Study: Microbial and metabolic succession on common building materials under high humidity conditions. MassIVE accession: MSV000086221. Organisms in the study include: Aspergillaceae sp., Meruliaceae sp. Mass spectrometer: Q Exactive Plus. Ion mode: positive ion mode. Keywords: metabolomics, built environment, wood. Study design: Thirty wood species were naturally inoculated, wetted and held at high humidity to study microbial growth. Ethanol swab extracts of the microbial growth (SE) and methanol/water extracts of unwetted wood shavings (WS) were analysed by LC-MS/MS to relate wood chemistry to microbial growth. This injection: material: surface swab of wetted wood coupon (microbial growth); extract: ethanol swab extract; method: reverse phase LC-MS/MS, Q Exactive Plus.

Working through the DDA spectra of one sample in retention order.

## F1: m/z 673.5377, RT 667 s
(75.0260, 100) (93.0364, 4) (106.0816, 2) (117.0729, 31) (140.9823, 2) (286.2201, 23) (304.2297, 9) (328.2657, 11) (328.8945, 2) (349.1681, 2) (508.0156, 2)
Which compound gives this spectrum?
Unassigned.

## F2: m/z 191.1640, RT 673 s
(57.0699, 8) [C4H9+ (loss of C6H14O3)] (59.0493, 100) [C3H7O+ (loss of C7H16O2)] (101.0591, 6) [C5H9O2+ (loss of C5H14O)] (108.9042, 9) (110.0081, 9) (111.8858, 4) (119.0490, 6) (134.8717, 4) (135.0811, 4) (148.0755, 4) (149.0234, 55) (149.9306, 7) (150.0266, 29)
What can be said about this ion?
C10H23O3+; most likely C10H22O3 as [M+H]+. No structure assigned. Likely class: Organooxygen compounds. Estimated probability 0.94.
Candidates for C10H22O3 [M+H]+, with the chance of each: 1-(1-butoxypropan-2-yloxy)propan-2-ol, CCCCOCC(C)OCC(C)O, p=0.17; 3-(3-butoxypropoxy)propan-1-ol, CCCCOCCCOCCCO (in silico), p=0.03; other, p=0.80

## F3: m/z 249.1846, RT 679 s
(69.0703, 3) (80.0930, 3) (107.9976, 3) (118.0775, 22) [C9H10+•] (119.0994, 3) (160.1246, 3) (161.0957, 100) [C11H13O+ (loss of C5H12O)] (162.0992, 6) (176.1179, 4) (176.9636, 4) (217.8707, 3) (219.9905, 17)
Identity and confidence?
Ion formula C16H25O2+; adduct and structure open. May be an in-source fragment. Estimated probability 0.98.

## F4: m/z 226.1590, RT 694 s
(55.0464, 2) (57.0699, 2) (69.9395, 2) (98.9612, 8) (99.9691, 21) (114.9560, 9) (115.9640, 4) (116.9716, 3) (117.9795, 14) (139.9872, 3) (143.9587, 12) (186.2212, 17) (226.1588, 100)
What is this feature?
No annotation.

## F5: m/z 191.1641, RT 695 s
(57.0701, 15) [C4H9+ (loss of C6H14O3)] (57.0766, 3) (59.0493, 100) [C3H7O+ (loss of C7H16O2)] (80.0097, 3) (97.1330, 4) (101.0596, 7) [C5H9O2+ (loss of C5H14O)] (108.9041, 10) (110.0089, 18) (117.0365, 5) (149.0231, 32) (149.9312, 5) (150.0266, 10)
What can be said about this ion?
C10H23O3+; most likely C10H22O3 as [M+H]+. No structure assigned. Likely class: Organooxygen compounds. Estimated probability 0.95.
Candidates for C10H22O3 [M+H]+, with the chance of each: 1-(1-butoxypropan-2-yloxy)propan-2-ol, CCCCOCC(C)OCC(C)O, p=0.17; 3-(3-butoxypropoxy)propan-1-ol, CCCCOCCCOCCCO (in silico), p=0.03; other, p=0.80

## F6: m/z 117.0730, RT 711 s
(58.0652, 6) (59.0493, 8) (74.0962, 8) (75.0260, 100) [C3H7S+ (loss of C3H6)] (76.0254, 16) (84.9915, 3) (88.0756, 4) (89.0594, 5) (92.0529, 3) (93.0365, 8)
Annotation?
Ion formula C6H13S+; adduct and structure open. This ion alone may not settle the call. Estimated probability 0.92.

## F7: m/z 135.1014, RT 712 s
(55.0545, 2) (73.0647, 100) [C4H9O+ (loss of C2H6O2)] (74.0680, 4) (75.0259, 1) (89.0595, 21) [C4H9O2+ (loss of C2H6O)] (117.0908, 3)
What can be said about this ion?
Ion formula C6H15O3+; adduct and structure open. Likely class: Organooxygen compounds. Estimated probability 1.00.

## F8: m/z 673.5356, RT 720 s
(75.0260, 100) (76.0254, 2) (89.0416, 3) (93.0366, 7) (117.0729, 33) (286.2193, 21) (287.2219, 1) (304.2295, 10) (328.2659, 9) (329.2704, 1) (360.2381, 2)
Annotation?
Unassigned.

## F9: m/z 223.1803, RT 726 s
(62.9480, 2) (65.0386, 3) (67.0543, 45) [C5H7+ (loss of C8H16N2O)] (73.0648, 3) (95.0490, 73) [C6H7O+ (loss of C7H16N2)] (96.0531, 2) (97.9686, 3) (113.9637, 7) (129.1385, 100) [C7H17N2+ (loss of C6H6O)] (130.1421, 3) (132.1482, 2) (137.9640, 15) (138.9720, 4) (140.9617, 2) (141.9346, 3) (141.9588, 7) (146.0865, 2) (149.0232, 68) (150.0264, 2) (155.9755, 2) (159.9455, 7) (163.0140, 2) (166.1225, 2) (177.0550, 8) (182.9615, 4) (203.1747, 2) (212.9646, 2) (223.1812, 12) [precursor]
Annotation?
C13H23N2O+; most likely C13H22N2O as [M+H]+. No structure assigned. Estimated probability 0.97.
Candidates for C13H22N2O [M+H]+, with the chance of each: Nigragillin, CC=CC=CC(=O)N1CC(C)N(C)CC1C, p=0.28; 1-(2,4,6-trimethylpiperazin-1-yl)hexa-2,4-dien-1-one, CC=CC=CC(=O)N1C(C)CN(C)CC1C, p=0.10; other, p=0.62

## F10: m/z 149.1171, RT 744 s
(59.0494, 58) [C3H7O+ (loss of C4H10O2)] (73.0647, 100) [C4H9O+ (loss of C3H8O2)] (108.9037, 3) (121.0282, 20)
What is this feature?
C7H17O3+; most likely C7H16O3 as [M+H]+. No structure assigned. Likely class: Organooxygen compounds. Estimated probability 0.98.
Candidates for C7H16O3 [M+H]+, with the chance of each: 1-(1-methoxypropan-2-yloxy)propan-2-ol, COCC(C)OCC(C)O, p=0.21; 2-(2-methoxypropoxy)propan-1-ol, COC(C)COC(C)CO, p=0.03; other, p=0.76

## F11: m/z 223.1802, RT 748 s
(59.0490, 1) (67.0543, 44) [C5H7+ (loss of C8H16N2O)] (73.0645, 4) [C4H9O+ (loss of C9H14N2)] (80.0281, 2) (95.0490, 70) [C6H7O+ (loss of C7H16N2)] (113.9636, 3) (129.1385, 100) [C7H17N2+ (loss of C6H6O)] (130.1418, 2) (137.9638, 12) (138.9720, 2) (141.9583, 8) (148.0160, 2) (149.0232, 61) (156.9825, 3) (159.9456, 3) (164.0891, 2) (177.0552, 3) (182.9614, 8) (223.1799, 9) [precursor]
Which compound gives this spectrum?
C13H23N2O+; most likely C13H22N2O as [M+H]+. No structure assigned. Estimated probability 0.97.
Candidates for C13H22N2O [M+H]+, with the chance of each: Nigragillin, CC=CC=CC(=O)N1CC(C)N(C)CC1C, p=0.28; 1-(2,4,6-trimethylpiperazin-1-yl)hexa-2,4-dien-1-one, CC=CC=CC(=O)N1C(C)CN(C)CC1C, p=0.10; other, p=0.62

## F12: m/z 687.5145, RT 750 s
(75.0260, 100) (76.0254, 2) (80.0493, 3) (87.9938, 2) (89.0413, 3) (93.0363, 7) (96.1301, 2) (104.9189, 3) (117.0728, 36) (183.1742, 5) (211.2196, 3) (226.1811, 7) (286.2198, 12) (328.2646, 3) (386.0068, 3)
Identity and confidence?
No confident match or formula.

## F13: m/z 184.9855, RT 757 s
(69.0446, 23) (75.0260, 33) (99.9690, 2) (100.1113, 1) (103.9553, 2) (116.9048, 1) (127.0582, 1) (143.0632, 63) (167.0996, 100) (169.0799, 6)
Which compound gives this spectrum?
Not annotated.

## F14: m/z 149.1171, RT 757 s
(55.0444, 3) (59.0493, 56) [C3H7O+ (loss of C4H10O2)] (65.9552, 4) (73.0647, 100) [C4H9O+ (loss of C3H8O2)] (118.0421, 6) (121.0286, 19)
Which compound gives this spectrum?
C7H17O3+; most likely C7H16O3 as [M+H]+. No structure assigned. Likely class: Organooxygen compounds. Estimated probability 0.98.
Candidates for C7H16O3 [M+H]+, with the chance of each: 1-(1-methoxypropan-2-yloxy)propan-2-ol, COCC(C)OCC(C)O, p=0.21; 2-(2-methoxypropoxy)propan-1-ol, COC(C)COC(C)CO, p=0.03; other, p=0.76

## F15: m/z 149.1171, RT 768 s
(59.0493, 52) [C3H7O+ (loss of C4H10O2)] (73.0647, 100) [C4H9O+ (loss of C3H8O2)] (115.8560, 5) (121.0283, 27)
Identity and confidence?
C7H17O3+; most likely C7H16O3 as [M+H]+. No structure assigned. Likely class: Organooxygen compounds. Estimated probability 0.98.
Candidates for C7H16O3 [M+H]+, with the chance of each: 1-(1-methoxypropan-2-yloxy)propan-2-ol, COCC(C)OCC(C)O, p=0.21; 2-(2-methoxypropoxy)propan-1-ol, COC(C)COC(C)CO, p=0.03; other, p=0.76

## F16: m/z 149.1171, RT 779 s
(59.0493, 47) [C3H7O+ (loss of C4H10O2)] (68.9364, 4) (73.0647, 100) [C4H9O+ (loss of C3H8O2)] (121.0280, 42)
Best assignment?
C7H17O3+; most likely C7H16O3 as [M+H]+. No structure assigned. Likely class: Organooxygen compounds. Estimated probability 0.98.
Candidates for C7H16O3 [M+H]+, with the chance of each: 1-(1-methoxypropan-2-yloxy)propan-2-ol, COCC(C)OCC(C)O, p=0.21; 2-(2-methoxypropoxy)propan-1-ol, COC(C)COC(C)CO, p=0.03; other, p=0.76

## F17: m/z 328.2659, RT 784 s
(75.0260, 100) [C3H7S+] (76.0255, 3) (89.0415, 4) [C4H9S+] (93.0364, 9) [C3H9OS+] (107.0517, 2) (117.0729, 15) [C6H13S+] (286.2188, 13) [C16H32NOS+ (loss of C3H6)] (287.2220, 1) (304.2297, 6) (317.9192, 1)
Annotation?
Formula only (level 4): C19H37NOS, [M+H]+.

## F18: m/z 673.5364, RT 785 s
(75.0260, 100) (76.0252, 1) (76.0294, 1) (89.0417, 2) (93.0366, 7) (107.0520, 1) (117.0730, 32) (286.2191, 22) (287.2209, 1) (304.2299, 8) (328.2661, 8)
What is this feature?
No confident match or formula.

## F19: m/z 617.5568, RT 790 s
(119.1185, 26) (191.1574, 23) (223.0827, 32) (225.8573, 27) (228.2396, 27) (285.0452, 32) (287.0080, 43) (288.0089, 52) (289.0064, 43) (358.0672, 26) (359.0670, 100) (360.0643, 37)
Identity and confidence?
No confident match or formula.

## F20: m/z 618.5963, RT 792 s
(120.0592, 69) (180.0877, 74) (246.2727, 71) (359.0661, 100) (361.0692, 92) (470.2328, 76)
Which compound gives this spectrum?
Unassigned.
